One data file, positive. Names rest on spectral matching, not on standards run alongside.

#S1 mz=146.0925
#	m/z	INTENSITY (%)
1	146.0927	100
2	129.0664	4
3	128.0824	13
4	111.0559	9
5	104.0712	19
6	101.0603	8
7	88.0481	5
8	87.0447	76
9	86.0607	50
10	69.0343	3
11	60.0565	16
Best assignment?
Putatively 4-guanidinobutanoic acid (C5H11N3O2, [M+H]+): N=C(N)NCCCC(=O)O. Compound class: Organic acids and derivatives > Carboxylic acids and derivatives. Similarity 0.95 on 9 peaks. tR 0.9 min.
Assigned peaks: 69.0343 = C4H5O+ loss of CH7N3O | 86.0607 = C4H8NO+ loss of CH4N2O | 87.0447 = C4H7O2+ (piece *CCCC(=O)O) | 104.0712 = C4H10NO2+ loss of CH2N2 | 111.0559 = C5H7N2O+ loss of H2O + NH3 | 128.0824 = C5H10N3O+ loss of H2O | 129.0664 = C5H9N2O2+ loss of NH3 | 146.0927 = C5H12N3O2+ precursor

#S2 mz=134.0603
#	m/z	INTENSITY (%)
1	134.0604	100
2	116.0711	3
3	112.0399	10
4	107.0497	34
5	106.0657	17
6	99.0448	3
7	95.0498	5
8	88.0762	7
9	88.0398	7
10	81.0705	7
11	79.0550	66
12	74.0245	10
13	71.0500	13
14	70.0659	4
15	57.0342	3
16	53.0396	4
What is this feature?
Composition C8H8NO+; not identified further. tR 1.0 min.
Ranked candidates for C8H9NO2 [M+H-H2O]+: 0.31 1,2,3,6-Tetrahydrophthalimide, O=C1NC(=O)C2CC=CCC12 | 0.04 Phenylglycine, NC(C(=O)O)c1ccccc1 | 0.65 not listed
Assigned peaks: 53.0396 = C4H5+ loss of C4H3NO | 57.0342 = C3H5O+ loss of C5H3N | 79.0550 = C6H7+ loss of C2HNO | 95.0498 = C6H7O+ loss of C2HN | 106.0657 = C7H8N+ loss of CO | 107.0497 = C7H7O+ loss of HCN | 134.0604 = C8H8NO+ precursor

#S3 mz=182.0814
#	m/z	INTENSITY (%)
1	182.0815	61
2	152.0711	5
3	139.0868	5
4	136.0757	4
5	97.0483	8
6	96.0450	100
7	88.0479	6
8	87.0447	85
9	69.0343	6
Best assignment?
Composition C9H12NO3+; not identified further. tR 0.9 min.
Assigned peaks: 69.0343 = C4H5O+ | 87.0447 = C4H7O2+ loss of C5H5NO | 96.0450 = C5H6NO+ loss of C4H6O2 | 136.0757 = C8H10NO+ loss of CH2O2 | 152.0711 = C8H10NO2+ loss of CH2O | 182.0815 = C9H12NO3+ precursor

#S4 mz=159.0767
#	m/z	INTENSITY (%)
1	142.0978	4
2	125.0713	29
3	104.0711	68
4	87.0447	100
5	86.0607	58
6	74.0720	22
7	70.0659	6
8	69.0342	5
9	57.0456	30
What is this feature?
Composition C6H11N2O3+; not identified further. Likely class: Carboxylic acids and derivatives. tR 1.0 min.
Assigned peaks: 57.0456 = C2H5N2+ | 69.0342 = C4H5O+ loss of C2H6N2O2 | 70.0659 = C4H8N+ loss of C2H3NO3 | 86.0607 = C4H8NO+ loss of C2H3NO2 | 87.0447 = C4H7O2+ loss of C2H4N2O | 104.0711 = C4H10NO2+ loss of C2HNO

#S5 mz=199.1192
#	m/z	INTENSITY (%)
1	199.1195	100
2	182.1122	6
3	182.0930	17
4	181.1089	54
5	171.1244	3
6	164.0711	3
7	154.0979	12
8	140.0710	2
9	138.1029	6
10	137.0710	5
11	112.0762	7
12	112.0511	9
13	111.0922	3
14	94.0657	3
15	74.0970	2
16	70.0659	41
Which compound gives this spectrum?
Composition C8H15N4O2+; not identified further. tR 0.9 min.
Assigned peaks: 70.0659 = C4H8N+ | 74.0970 = C4H12N+ | 94.0657 = C6H8N+ | 111.0922 = C6H11N2+ loss of C2H4N2O2 | 112.0511 = C4H6N3O+ loss of C4H9NO | 112.0762 = C6H10NO+ loss of C2H5N3O | 137.0710 = C7H9N2O+ loss of CH6N2O | 138.1029 = C7H12N3+ loss of CH3NO2 | 140.0710 = C7H10NO2+ loss of CH5N3 | 154.0979 = C7H12N3O+ loss of CH3NO | 171.1244 = C7H15N4O+ loss of CO | 181.1089 = C8H13N4O+ loss of H2O | 182.0930 = C8H12N3O2+ loss of NH3 | 199.1195 = C8H15N4O2+ precursor

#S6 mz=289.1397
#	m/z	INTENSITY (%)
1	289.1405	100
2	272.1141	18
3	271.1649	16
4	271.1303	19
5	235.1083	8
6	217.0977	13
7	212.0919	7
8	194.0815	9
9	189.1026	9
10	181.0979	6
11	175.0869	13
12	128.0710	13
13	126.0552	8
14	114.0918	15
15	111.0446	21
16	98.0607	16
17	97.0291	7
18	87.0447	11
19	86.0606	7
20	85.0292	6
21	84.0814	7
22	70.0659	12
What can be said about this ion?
Composition C12H21N2O6+; not identified further. tR 1.0 min.
Assigned peaks: 70.0659 = C4H8N+ | 84.0814 = C5H10N+ | 85.0292 = C4H5O2+ | 86.0606 = C4H8NO+ | 87.0447 = C4H7O2+ | 97.0291 = C5H5O2+ | 98.0607 = C5H8NO+ | 111.0446 = C6H7O2+ | 114.0918 = C6H12NO+ | 126.0552 = C6H8NO2+ | 128.0710 = C6H10NO2+ | 175.0869 = C10H11N2O+ | 181.0979 = C9H13N2O2+ | 189.1026 = C11H13N2O+ | 194.0815 = C10H12NO3+ loss of C2H9NO3 | 212.0919 = C10H14NO4+ loss of C2H7NO2 | 217.0977 = C12H13N2O2+ loss of H8O4 | 235.1083 = C12H15N2O3+ loss of 3 H2O | 271.1303 = C12H19N2O5+ loss of H2O | 272.1141 = C12H18NO6+ loss of NH3 | 289.1405 = C12H21N2O6+ precursor

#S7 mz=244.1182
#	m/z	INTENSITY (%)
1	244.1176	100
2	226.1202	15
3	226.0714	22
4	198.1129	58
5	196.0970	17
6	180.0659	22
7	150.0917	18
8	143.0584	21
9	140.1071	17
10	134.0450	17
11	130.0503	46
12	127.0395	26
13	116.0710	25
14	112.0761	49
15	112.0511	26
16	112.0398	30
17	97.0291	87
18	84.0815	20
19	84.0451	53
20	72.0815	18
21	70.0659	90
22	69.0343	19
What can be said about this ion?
Composition C11H18NO5+; not identified further. tR 0.8 min.
Assigned peaks: 69.0343 = C4H5O+ | 70.0659 = C4H8N+ | 72.0815 = C4H10N+ | 84.0451 = C4H6NO+ | 84.0815 = C5H10N+ | 97.0291 = C5H5O2+ | 112.0398 = C5H6NO2+ | 112.0761 = C6H10NO+ | 116.0710 = C5H10NO2+ | 127.0395 = C6H7O3+ | 130.0503 = C5H8NO3+ | 134.0450 = C4H8NO4+ | 140.1071 = C8H14NO+ | 150.0917 = C9H12NO+ loss of C2H6O4 | 180.0659 = C9H10NO3+ loss of C2H8O2 | 196.0970 = C10H14NO3+ loss of CH4O2 | 198.1129 = C10H16NO3+ loss of CH2O2 | 244.1176 = C11H18NO5+ precursor

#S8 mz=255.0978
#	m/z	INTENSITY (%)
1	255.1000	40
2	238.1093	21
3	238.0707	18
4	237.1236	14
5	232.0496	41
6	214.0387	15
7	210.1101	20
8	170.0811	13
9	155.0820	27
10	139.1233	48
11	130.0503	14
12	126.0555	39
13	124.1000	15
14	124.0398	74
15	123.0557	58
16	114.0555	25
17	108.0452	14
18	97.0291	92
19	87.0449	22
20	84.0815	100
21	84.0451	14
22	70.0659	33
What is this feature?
Composition C11H15N2O5+; not identified further. tR 0.9 min.
Assigned peaks: 70.0659 = C4H8N+ | 84.0451 = C4H6NO+ | 84.0815 = C5H10N+ | 87.0449 = C4H7O2+ | 97.0291 = C5H5O2+ | 108.0452 = C6H6NO+ | 114.0555 = C5H8NO2+ | 123.0557 = C6H7N2O+ | 124.0398 = C6H6NO2+ | 126.0555 = C6H8NO2+ | 130.0503 = C5H8NO3+ | 139.1233 = C8H15N2+ | 155.0820 = C7H11N2O2+ | 170.0811 = C8H12NO3+ loss of C3H3NO2 | 255.1000 = C11H15N2O5+ precursor

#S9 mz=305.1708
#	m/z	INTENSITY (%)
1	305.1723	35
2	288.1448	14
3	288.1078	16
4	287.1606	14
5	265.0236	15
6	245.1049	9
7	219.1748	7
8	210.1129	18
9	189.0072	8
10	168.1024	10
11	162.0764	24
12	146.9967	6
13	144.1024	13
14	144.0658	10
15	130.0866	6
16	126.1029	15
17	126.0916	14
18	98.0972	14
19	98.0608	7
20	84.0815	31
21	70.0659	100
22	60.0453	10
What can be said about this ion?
Tentative composition C13H25N2O6+. tR 0.9 min.
Assigned peaks: 60.0453 = C2H6NO+ | 70.0659 = C4H8N+ | 84.0815 = C5H10N+ | 98.0608 = C5H8NO+ | 98.0972 = C6H12N+ | 126.0916 = C7H12NO+ | 130.0866 = C6H12NO2+ | 144.0658 = C6H10NO3+ | 144.1024 = C7H14NO2+ | 162.0764 = C6H12NO4+ | 168.1024 = C9H14NO2+ | 210.1129 = C11H16NO3+ loss of C2H9NO3 | 287.1606 = C13H23N2O5+ loss of H2O | 288.1448 = C13H22NO6+ loss of NH3 | 305.1723 = C13H25N2O6+ precursor

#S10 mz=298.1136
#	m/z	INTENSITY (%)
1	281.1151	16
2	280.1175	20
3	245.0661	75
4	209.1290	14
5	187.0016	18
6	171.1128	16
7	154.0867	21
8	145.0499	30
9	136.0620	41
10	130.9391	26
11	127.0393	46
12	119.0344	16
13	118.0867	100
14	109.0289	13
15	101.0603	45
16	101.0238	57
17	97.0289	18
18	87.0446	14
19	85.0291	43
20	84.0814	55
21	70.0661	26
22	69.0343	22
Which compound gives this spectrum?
Composition C10H20NO9+; not identified further. tR 0.9 min.
Assigned peaks: 69.0343 = C4H5O+ | 85.0291 = C4H5O2+ | 87.0446 = C4H7O2+ | 97.0289 = C5H5O2+ | 101.0238 = C4H5O3+ | 101.0603 = C5H9O2+ | 109.0289 = C6H5O2+ | 119.0344 = C4H7O4+ | 127.0393 = C6H7O3+ | 145.0499 = C6H9O4+ | 154.0867 = C8H12NO2+ | 245.0661 = C10H13O7+ loss of 2 H2O + NH3

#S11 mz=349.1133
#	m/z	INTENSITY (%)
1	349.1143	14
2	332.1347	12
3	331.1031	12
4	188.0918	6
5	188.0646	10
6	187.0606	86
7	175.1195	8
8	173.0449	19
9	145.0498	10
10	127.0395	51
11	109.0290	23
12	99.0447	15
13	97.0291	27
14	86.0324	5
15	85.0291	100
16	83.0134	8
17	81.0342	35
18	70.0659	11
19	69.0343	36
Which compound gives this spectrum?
Formula only (level 4): ion C14H21O10+; adduct uncertain. tR 1.0 min.
Assigned peaks: 69.0343 = C4H5O+ | 81.0342 = C5H5O+ | 83.0134 = C4H3O2+ | 85.0291 = C4H5O2+ | 97.0291 = C5H5O2+ | 99.0447 = C5H7O2+ | 109.0290 = C6H5O2+ | 127.0395 = C6H7O3+ | 145.0498 = C6H9O4+ | 173.0449 = C7H9O5+ | 187.0606 = C8H11O5+ | 331.1031 = C14H19O9+ loss of H2O | 349.1143 = C14H21O10+ precursor

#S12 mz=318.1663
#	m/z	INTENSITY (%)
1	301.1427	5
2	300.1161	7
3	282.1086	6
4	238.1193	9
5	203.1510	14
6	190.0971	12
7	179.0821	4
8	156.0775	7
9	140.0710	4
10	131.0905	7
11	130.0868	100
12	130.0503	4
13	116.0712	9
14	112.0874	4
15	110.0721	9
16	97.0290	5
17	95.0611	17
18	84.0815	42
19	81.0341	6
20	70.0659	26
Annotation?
Tentative composition C13H24N3O6+. tR 0.9 min.
Assigned peaks: 70.0659 = C4H8N+ | 81.0341 = C5H5O+ | 84.0815 = C5H10N+ | 95.0611 = C5H7N2+ | 97.0290 = C5H5O2+ | 110.0721 = C5H8N3+ | 112.0874 = C5H10N3+ | 116.0712 = C5H10NO2+ | 130.0503 = C5H8NO3+ | 130.0868 = C6H12NO2+ | 140.0710 = C7H10NO2+ | 156.0775 = C6H10N3O2+ | 238.1193 = C11H16N3O3+ loss of C2H8O3

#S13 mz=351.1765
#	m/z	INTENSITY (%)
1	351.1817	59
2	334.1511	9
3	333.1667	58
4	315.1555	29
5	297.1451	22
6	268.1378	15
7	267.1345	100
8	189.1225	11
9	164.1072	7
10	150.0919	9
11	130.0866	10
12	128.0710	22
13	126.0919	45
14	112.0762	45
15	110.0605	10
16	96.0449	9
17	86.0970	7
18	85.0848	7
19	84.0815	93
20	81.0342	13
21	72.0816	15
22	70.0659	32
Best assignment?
Unassigned. tR 0.8 min.

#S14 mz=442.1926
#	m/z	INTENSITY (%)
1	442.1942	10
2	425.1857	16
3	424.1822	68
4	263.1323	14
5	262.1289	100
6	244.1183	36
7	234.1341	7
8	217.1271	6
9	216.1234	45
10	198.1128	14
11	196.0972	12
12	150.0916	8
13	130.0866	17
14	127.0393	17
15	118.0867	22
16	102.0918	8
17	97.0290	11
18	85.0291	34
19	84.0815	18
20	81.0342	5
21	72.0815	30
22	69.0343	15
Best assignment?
Composition C17H32NO12+; not identified further. tR 1.0 min.
Assigned peaks: 69.0343 = C4H5O+ | 72.0815 = C4H10N+ | 81.0342 = C5H5O+ | 84.0815 = C5H10N+ | 85.0291 = C4H5O2+ | 97.0290 = C5H5O2+ | 102.0918 = C5H12NO+ | 118.0867 = C5H12NO2+ | 127.0393 = C6H7O3+ | 130.0866 = C6H12NO2+ | 150.0916 = C9H12NO+ | 196.0972 = C10H14NO3+ | 198.1128 = C10H16NO3+ | 216.1234 = C10H18NO4+ | 234.1341 = C10H20NO5+ | 244.1183 = C11H18NO5+ | 262.1289 = C11H20NO6+ | 424.1822 = C17H30NO11+ loss of H2O | 442.1942 = C17H32NO12+ precursor

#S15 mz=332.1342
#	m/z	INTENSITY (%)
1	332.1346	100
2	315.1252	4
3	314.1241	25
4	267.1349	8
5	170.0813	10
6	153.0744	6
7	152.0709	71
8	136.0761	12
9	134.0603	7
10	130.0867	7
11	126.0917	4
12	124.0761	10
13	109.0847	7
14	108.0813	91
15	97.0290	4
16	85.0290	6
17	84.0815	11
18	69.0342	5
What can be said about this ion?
Composition C14H22NO8+; not identified further. Likely class: Pyridines and derivatives. tR 0.8 min.
Assigned peaks: 69.0342 = C4H5O+ | 84.0815 = C5H10N+ | 85.0290 = C4H5O2+ | 97.0290 = C5H5O2+ | 108.0813 = C7H10N+ | 124.0761 = C7H10NO+ | 126.0917 = C7H12NO+ | 130.0867 = C6H12NO2+ | 134.0603 = C8H8NO+ | 136.0761 = C8H10NO+ | 152.0709 = C8H10NO2+ | 170.0813 = C8H12NO3+ | 314.1241 = C14H20NO7+ loss of H2O | 332.1346 = C14H22NO8+ precursor

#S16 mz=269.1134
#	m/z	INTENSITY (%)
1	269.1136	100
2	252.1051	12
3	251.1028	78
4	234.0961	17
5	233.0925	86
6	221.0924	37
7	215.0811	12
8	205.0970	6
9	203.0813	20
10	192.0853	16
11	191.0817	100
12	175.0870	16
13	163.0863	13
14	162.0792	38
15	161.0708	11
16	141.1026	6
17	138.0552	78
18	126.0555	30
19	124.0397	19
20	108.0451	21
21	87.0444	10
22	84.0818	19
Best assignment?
Composition C12H17N2O5+; not identified further. tR 0.9 min.
Assigned peaks: 84.0818 = C5H10N+ | 87.0444 = C4H7O2+ | 108.0451 = C6H6NO+ | 124.0397 = C6H6NO2+ | 126.0555 = C6H8NO2+ | 138.0552 = C7H8NO2+ | 141.1026 = C7H13N2O+ | 161.0708 = C9H9N2O+ | 162.0792 = C9H10N2O+• | 175.0870 = C10H11N2O+ loss of C2H6O4 | 191.0817 = C10H11N2O2+ loss of C2H6O3 | 221.0924 = C11H13N2O3+ loss of CH4O2 | 233.0925 = C12H13N2O3+ loss of 2 H2O | 251.1028 = C12H15N2O4+ loss of H2O | 269.1136 = C12H17N2O5+ precursor

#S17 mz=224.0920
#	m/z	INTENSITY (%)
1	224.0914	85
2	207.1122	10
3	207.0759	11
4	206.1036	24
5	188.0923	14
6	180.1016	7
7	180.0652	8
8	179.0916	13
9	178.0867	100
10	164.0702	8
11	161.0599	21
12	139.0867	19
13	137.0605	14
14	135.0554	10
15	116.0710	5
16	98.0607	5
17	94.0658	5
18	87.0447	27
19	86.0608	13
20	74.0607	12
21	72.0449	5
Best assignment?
Composition C11H14NO4+; not identified further. tR 1.0 min.
Assigned peaks: 72.0449 = C3H6NO+ | 74.0607 = C3H8NO+ | 86.0608 = C4H8NO+ | 87.0447 = C4H7O2+ | 94.0658 = C6H8N+ | 98.0607 = C5H8NO+ | 116.0710 = C5H10NO2+ | 137.0605 = C8H9O2+ loss of C3H5NO2 | 161.0599 = C10H9O2+ loss of CH5NO2 | 178.0867 = C10H12NO2+ loss of CH2O2 | 224.0914 = C11H14NO4+ precursor

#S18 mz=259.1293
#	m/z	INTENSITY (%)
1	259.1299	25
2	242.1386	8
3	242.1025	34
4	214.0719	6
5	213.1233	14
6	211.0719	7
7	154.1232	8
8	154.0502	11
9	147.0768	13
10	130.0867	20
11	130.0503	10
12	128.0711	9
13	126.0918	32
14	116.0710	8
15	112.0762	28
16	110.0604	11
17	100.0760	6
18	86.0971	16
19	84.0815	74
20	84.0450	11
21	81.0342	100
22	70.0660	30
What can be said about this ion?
Composition C11H19N2O5+; not identified further. Likely class: Carboxylic acids and derivatives. tR 1.0 min.
Ranked candidates for C11H15NO5 [M+NH4]+: 0.20 O=C(O)CCCC(NCc1ccco1)C(=O)O | 0.03 CC(=O)OC(C)C(NCc1ccco1)C(=O)O | 0.77 not listed
Assigned peaks: 70.0660 = C4H8N+ | 81.0342 = C5H5O+ | 84.0450 = C4H6NO+ | 84.0815 = C5H10N+ | 86.0971 = C5H12N+ | 100.0760 = C5H10NO+ | 110.0604 = C6H8NO+ | 112.0762 = C6H10NO+ | 116.0710 = C5H10NO2+ | 126.0918 = C7H12NO+ | 128.0711 = C6H10NO2+ | 130.0503 = C5H8NO3+ | 130.0867 = C6H12NO2+ | 147.0768 = C5H11N2O3+ | 154.0502 = C7H8NO3+ | 154.1232 = C9H16NO+ | 211.0719 = C9H11N2O4+ loss of C2H8O | 213.1233 = C10H17N2O3+ loss of CH2O2 | 214.0719 = C9H12NO5+ loss of C2H7N | 242.1025 = C11H16NO5+ loss of NH3 | 259.1299 = C11H19N2O5+ precursor

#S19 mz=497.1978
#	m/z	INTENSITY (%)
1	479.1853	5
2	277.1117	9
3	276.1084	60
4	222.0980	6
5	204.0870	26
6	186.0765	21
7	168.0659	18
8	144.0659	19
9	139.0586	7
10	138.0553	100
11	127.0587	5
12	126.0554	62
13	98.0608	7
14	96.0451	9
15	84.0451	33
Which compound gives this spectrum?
(NAG)(NAM)-None, C19H32N2O13, [M+H]+, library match (level 2). SMILES C1(OC2OC(CO)C(O)C(O)C2NC(C)=O)C(CO)OC(O)C(NC(C)=O)C1OC(C)C(=O)O Isomers are not excluded. (Organic oxygen compounds / Organooxygen compounds). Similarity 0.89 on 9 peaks. tR 0.8 min.
Assigned peaks: 84.0451 = C4H6NO+ | 98.0608 = C5H8NO+ | 126.0554 = C6H8NO2+ | 138.0553 = C7H8NO2+ | 144.0659 = C6H10NO3+ | 168.0659 = C8H10NO3+ | 186.0765 = C8H12NO4+ | 204.0870 = C8H14NO5+ HexNAc oxonium | 276.1084 = C11H18NO7+ (piece *C1C(CO)OC(O)C(NC(C)=O)C1OC(C)C(=O)O)

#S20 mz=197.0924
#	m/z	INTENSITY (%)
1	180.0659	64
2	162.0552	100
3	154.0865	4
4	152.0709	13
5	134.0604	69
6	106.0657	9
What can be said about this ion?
Composition C9H13N2O3+; not identified further. tR 1.0 min.
Assigned peaks: 106.0657 = C7H8N+ loss of C2H5NO3 | 134.0604 = C8H8NO+ loss of CH5NO2 | 152.0709 = C8H10NO2+ loss of CH3NO | 154.0865 = C8H12NO2+ loss of HNCO | 162.0552 = C9H8NO2+ loss of H2O + NH3 | 180.0659 = C9H10NO3+ loss of NH3

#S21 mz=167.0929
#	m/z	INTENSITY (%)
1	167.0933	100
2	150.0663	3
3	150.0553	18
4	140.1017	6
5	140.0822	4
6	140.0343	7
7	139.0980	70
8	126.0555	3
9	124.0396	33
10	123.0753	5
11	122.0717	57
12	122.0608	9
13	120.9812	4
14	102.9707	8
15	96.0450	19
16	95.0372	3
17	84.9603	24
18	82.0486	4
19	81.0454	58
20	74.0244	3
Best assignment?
C7H11N4O+; most likely C7H10N4O as [M+H]+. No structure assigned. tR 0.8 min.
Ranked candidates for C7H10N4O [M+H]+: 0.41 4-amino-5-formamidomethyl-2-methylpyrimidine, Cc1ncc(CNC=O)c(N)n1 | 0.59 not listed
Assigned peaks: 81.0454 = C4H5N2+ loss of C3H6N2O | 96.0450 = C5H6NO+ loss of C2H5N3 | 122.0717 = C6H8N3+ loss of CH3NO | 139.0980 = C6H11N4+ loss of CO | 140.0822 = C6H10N3O+ loss of HCN | 150.0663 = C7H8N3O+ loss of NH3 | 167.0933 = C7H11N4O+ precursor

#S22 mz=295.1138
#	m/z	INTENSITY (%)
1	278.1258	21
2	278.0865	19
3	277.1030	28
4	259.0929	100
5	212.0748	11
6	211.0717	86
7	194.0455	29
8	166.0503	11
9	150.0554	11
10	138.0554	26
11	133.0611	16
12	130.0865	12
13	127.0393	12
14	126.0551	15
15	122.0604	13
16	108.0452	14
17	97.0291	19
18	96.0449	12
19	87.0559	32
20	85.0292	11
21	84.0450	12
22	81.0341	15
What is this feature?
C10H19N2O8+; most likely C10H18N2O8 as [M+H]+. No structure assigned. tR 0.8 min.
Ranked candidates for C10H18N2O8 [M+H]+: 0.11 Fructose-asparagine, NC(=O)CC(NCC(=O)C(O)C(O)C(O)CO)C(=O)O | 0.08 NC(=O)CC(N)C(=O)OC(C=O)C(O)C(O)C(O)CO | 0.81 not listed
Assigned peaks: 81.0341 = C5H5O+ | 84.0450 = C4H6NO+ | 85.0292 = C4H5O2+ | 87.0559 = C3H7N2O+ | 96.0449 = C5H6NO+ | 97.0291 = C5H5O2+ | 108.0452 = C6H6NO+ | 122.0604 = C7H8NO+ | 126.0551 = C6H8NO2+ | 127.0393 = C6H7O3+ | 130.0865 = C6H12NO2+ | 133.0611 = C4H9N2O3+ | 138.0554 = C7H8NO2+ | 150.0554 = C8H8NO2+ | 166.0503 = C8H8NO3+ | 194.0455 = C9H8NO4+ | 211.0717 = C9H11N2O4+ loss of CH8O4 | 259.0929 = C10H15N2O6+ loss of 2 H2O

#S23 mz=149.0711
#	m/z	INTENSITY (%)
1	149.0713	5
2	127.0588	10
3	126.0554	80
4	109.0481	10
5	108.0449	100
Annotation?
Composition C8H9N2O+; not identified further. tR 0.8 min.
Assigned peaks: 108.0449 = C6H6NO+ loss of C2H3N | 149.0713 = C8H9N2O+ precursor

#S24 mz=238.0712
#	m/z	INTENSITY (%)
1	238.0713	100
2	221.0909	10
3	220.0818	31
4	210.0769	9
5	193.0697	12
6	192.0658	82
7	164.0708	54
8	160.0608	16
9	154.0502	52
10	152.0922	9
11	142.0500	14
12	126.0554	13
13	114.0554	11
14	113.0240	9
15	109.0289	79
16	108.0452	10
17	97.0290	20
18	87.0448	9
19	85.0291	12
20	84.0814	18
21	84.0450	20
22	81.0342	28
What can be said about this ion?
Composition C11H12NO5+; not identified further. Likely class: Carboxylic acids and derivatives. tR 0.8 min.
Assigned peaks: 81.0342 = C5H5O+ | 84.0450 = C4H6NO+ | 85.0291 = C4H5O2+ | 87.0448 = C4H7O2+ | 97.0290 = C5H5O2+ | 108.0452 = C6H6NO+ | 109.0289 = C6H5O2+ | 113.0240 = C5H5O3+ | 114.0554 = C5H8NO2+ | 126.0554 = C6H8NO2+ | 142.0500 = C6H8NO3+ loss of C5H4O2 | 154.0502 = C7H8NO3+ loss of C4H4O2 | 164.0708 = C9H10NO2+ loss of C2H2O3 | 192.0658 = C10H10NO3+ loss of CH2O2 | 210.0769 = C10H12NO4+ loss of CO | 238.0713 = C11H12NO5+ precursor

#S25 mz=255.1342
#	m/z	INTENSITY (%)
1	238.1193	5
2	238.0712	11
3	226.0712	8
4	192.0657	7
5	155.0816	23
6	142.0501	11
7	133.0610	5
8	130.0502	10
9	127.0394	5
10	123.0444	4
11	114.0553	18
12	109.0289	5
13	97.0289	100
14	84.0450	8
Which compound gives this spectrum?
Composition C12H19N2O4+; not identified further. tR 1.0 min.
Assigned peaks: 84.0450 = C4H6NO+ | 97.0289 = C5H5O2+ | 109.0289 = C6H5O2+ | 114.0553 = C5H8NO2+ | 123.0444 = C7H7O2+ | 127.0394 = C6H7O3+ | 130.0502 = C5H8NO3+ | 133.0610 = C4H9N2O3+ | 142.0501 = C6H8NO3+ | 155.0816 = C7H11N2O2+ | 192.0657 = C10H10NO3+ loss of C2H9NO

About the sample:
Organism: Cyrtopodium glutiniferum
Mass spectrometer: Q Exactive Plus
Preparation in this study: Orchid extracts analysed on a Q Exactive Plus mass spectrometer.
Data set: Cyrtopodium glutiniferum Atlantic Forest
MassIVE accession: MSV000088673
